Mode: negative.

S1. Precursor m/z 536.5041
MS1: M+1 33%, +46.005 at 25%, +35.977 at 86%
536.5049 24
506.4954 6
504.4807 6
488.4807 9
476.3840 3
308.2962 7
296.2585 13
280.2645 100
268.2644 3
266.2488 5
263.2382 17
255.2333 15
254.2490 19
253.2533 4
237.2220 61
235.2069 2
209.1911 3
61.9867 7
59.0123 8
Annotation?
Cer 34:1;O2, C34H67NO3, [M-H]- (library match). Elutes at 199 s. Energy setting: 32.5.
Annotated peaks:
- 237.2220 C16H29O-
- 254.2490 C16H32NO-
- 255.2333 C16H31O2-
- 263.2382 C18H31O-
- 280.2645 C18H34NO-
- 296.2585 C18H34NO2-
- 536.5049 precursor

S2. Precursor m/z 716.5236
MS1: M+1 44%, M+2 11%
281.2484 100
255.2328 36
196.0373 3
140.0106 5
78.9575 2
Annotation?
phosphatidylethanolamine; PE 16:0_18:1; C39H76NO8P; [M-H]-. Elutes at 196 s. Energy setting: 32.5.
Annotated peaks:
- 255.2328 C16H31O2-
- 281.2484 C18H33O2-

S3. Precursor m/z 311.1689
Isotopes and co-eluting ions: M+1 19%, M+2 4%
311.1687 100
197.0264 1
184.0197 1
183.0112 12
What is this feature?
C17H27O3S-; most likely C17H28O3S as [M-H]-. No structure assigned. Confidence 0.99. Elutes at 239 s. Energy setting: 32.5.
Annotated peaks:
- 183.0112 C8H7O3S-
- 311.1687 precursor
Chance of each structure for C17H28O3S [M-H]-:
- 4-undecan-3-ylbenzenesulfonic acid, CCCCCCCCC(CC)c1ccc(S(=O)(=O)O)cc1 (0.13)
- 4-undecan-6-ylbenzenesulfonic acid, CCCCCC(CCCCC)c1ccc(S(=O)(=O)O)cc1 (0.11)
- C11-LAS, CCCCCCC(CCCC)c1ccc(S(=O)(=O)O)cc1 (0.07)
- 4-undecan-2-ylbenzenesulfonic acid, CCCCCCCCCC(C)c1ccc(S(=O)(=O)O)cc1 (0.07)
- something else (0.62)

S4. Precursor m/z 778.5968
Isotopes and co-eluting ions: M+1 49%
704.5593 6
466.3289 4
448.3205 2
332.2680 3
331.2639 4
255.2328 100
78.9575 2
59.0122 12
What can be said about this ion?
C42H85NO9P-; most likely C40H82NO7P as [M+CH3COO]-. No structure assigned. Likely class: Glycerophospholipids. Confidence 0.93. Elutes at 199 s. Energy setting: 32.5.
Annotated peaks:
- 255.2328 C16H31O2-
- 331.2639 C22H35O2-
- 466.3289 C23H49NO6P-
- 704.5593 C39H79NO7P- (loss of C3H6O2)

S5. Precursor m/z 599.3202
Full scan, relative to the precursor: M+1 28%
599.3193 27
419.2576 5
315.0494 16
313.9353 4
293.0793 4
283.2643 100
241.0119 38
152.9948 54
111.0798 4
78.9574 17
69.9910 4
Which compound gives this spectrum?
Fragments are those of a lysophosphatidylinositol. Mass fits LPI 18:0, C27H53O12P, as [M-H]-. Elutes at 130 s. Energy setting: 32.5.
Annotated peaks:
- 152.9948 C3H6O5P-
- 241.0119 C6H10O8P-
- 283.2643 C18H35O2-
- 419.2576 C21H40O6P-
- 599.3193 precursor

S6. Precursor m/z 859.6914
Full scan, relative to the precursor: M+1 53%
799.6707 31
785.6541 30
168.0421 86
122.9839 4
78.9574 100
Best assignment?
Lipid: SM 42:1;O2 (C47H95N2O6P, [M+HCOO]-). Elutes at 211 s. Energy setting: 32.5.
Annotated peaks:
- 168.0421 C4H11NO4P-
- 785.6541 C45H90N2O6P- (loss of C3H6O2)
- 799.6707 C46H92N2O6P- (loss of C2H4O2)

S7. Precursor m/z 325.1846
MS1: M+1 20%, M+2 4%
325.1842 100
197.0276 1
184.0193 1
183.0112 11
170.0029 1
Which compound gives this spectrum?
C18H29O3S-; most likely C18H30O3S as [M-H]-. No structure assigned. Confidence 1.00. Elutes at 241 s. Energy setting: 32.5.
Annotated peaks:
- 183.0112 C8H7O3S-
- 197.0276 C9H9O3S-
- 325.1842 precursor
Chance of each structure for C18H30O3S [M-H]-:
- 4-dodecan-3-ylbenzenesulfonic acid, CCCCCCCCCC(CC)c1ccc(S(=O)(=O)O)cc1 (0.15)
- 4-dodecan-6-ylbenzenesulfonic acid, CCCCCCC(CCCCC)c1ccc(S(=O)(=O)O)cc1 (0.12)
- 4-dodecan-2-ylbenzenesulfonic acid, CCCCCCCCCCC(C)c1ccc(S(=O)(=O)O)cc1 (0.06)
- Dodecylbenzenesulfonic acid, CCCCCCCCCCCCc1ccc(S(=O)(=O)O)cc1 (0.05)
- something else (0.62)

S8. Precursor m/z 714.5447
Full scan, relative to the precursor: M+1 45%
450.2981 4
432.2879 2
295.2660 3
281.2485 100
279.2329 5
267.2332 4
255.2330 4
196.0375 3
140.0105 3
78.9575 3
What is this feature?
C40H77NO7P-; most likely C40H78NO7P as [M-H]-. No structure assigned. Confidence 0.96. Elutes at 203 s. Energy setting: 32.5.
Annotated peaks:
- 255.2330 C16H31O2-
- 267.2332 C17H31O2-
- 279.2329 C18H31O2-
- 281.2485 C18H33O2-
- 450.2981 C22H45NO6P-

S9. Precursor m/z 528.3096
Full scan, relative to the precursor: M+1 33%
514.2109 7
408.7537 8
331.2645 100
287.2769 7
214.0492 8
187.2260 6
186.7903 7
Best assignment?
Lipid: LPE 22:4 (C27H48NO7P, [M-H]-). Elutes at 134 s. Energy setting: 32.5.
Annotated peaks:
- 214.0492 C5H13NO6P-
- 331.2645 C22H35O2-

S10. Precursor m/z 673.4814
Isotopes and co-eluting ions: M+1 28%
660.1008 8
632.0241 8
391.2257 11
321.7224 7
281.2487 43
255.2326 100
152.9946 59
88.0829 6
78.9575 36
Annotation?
Head-group and chain ions give phosphatidic acid: PA 16:0_18:1, C37H71O8P, [M-H]-. Elutes at 190 s. Energy setting: 32.5.
Annotated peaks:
- 255.2326 C16H31O2-
- 281.2487 C18H33O2-
- 391.2257 C19H36O6P-

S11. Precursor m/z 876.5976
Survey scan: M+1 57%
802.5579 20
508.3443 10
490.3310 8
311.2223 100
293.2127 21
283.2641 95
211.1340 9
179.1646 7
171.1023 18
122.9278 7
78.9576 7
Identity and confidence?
C46H87NO12P-; most likely C44H84NO10P as [M+CH3COO]-. No structure assigned. Confidence 0.93. Elutes at 169 s. Energy setting: 32.5.
Annotated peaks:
- 171.1023 C9H15O3-
- 211.1340 C12H19O3-
- 283.2641 C18H35O2-
- 293.2127 C18H29O3-
- 311.2223 C18H31O4-
- 490.3310 C25H49NO6P-
- 802.5579 C43H81NO10P- (loss of C3H6O2)

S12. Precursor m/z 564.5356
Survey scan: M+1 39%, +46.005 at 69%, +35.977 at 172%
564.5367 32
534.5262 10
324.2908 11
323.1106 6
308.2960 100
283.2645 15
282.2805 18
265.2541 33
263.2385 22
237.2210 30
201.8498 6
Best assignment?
C36H71NO3, seen as [M-H]-: Cer 36:1;O2. Elutes at 205 s. Energy setting: 32.5.
Annotated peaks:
- 263.2385 C18H31O-
- 265.2541 C18H33O-
- 282.2805 C18H36NO-
- 283.2645 C18H35O2-
- 308.2960 C20H38NO-
- 324.2908 C20H38NO2-
- 534.5262 C35H68NO2- (loss of CH2O)
- 564.5367 precursor

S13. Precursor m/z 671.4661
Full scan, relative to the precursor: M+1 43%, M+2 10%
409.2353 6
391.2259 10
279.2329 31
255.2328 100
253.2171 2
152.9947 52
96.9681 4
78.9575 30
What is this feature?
[M-H]- of PA 16:0_18:2, C37H69O8P (rule-based lipid annotation). Elutes at 180 s. Energy setting: 32.5.
Annotated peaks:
- 152.9947 C3H6O5P-
- 255.2328 C16H31O2-
- 279.2329 C18H31O2-
- 391.2259 C19H36O6P-
- 409.2353 C19H38O7P-

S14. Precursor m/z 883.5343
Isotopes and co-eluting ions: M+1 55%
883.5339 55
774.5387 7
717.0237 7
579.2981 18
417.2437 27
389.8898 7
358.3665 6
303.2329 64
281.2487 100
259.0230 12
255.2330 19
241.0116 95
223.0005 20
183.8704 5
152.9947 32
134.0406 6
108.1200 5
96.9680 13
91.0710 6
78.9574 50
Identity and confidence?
Lipid: PI 18:1_20:4 (C47H81O13P, [M-H]-). Elutes at 177 s. Energy setting: 32.5.
Annotated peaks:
- 152.9947 C3H6O5P-
- 223.0005 C6H8O7P-
- 241.0116 C6H10O8P-
- 255.2330 C16H31O2-
- 259.0230 C6H12O9P-
- 281.2487 C18H33O2-
- 303.2329 C20H31O2-
- 417.2437 C28H33O3-
- 883.5339 precursor

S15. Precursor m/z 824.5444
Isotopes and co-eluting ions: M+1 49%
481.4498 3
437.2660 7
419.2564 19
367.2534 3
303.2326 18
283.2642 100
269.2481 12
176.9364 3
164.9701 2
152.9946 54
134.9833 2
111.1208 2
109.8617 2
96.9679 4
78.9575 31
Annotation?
Lipid PS 39:4 (C45H80NO10P, [M-H]-); chains and positions are not fixed. Confidence 0.96. Elutes at 184 s. Energy setting: 32.5.
Annotated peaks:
- 269.2481 C17H33O2-
- 283.2642 C18H35O2-
- 303.2326 C20H31O2-
- 419.2564 C21H40O6P-
- 437.2660 C21H42O7P-

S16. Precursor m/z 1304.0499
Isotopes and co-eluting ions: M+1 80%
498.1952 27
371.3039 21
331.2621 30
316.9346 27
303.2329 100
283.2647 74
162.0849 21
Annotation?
Unassigned. Elutes at 200 s. Energy setting: 32.5.

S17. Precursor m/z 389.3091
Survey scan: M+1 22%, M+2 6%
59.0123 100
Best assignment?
Unassigned. Elutes at 194 s. Energy setting: 32.5.

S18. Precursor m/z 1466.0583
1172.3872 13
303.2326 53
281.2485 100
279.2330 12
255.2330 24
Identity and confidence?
No annotation. Elutes at 199 s. Energy setting: 32.5.

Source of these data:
Source: Homo sapiens
Mass spectrometer: Thermo Q Exactive Orbitrap
Material: whole blood
Extract: methanol
Clinical group: maple syrup urine disease
Method: reversed-phase C18, negative mode
Sample metadata: disease state: MSUD; chromatography: Reversed phase; Phenomenex Kinetex C18 (30 x 2.1mm,1.7um)
Study: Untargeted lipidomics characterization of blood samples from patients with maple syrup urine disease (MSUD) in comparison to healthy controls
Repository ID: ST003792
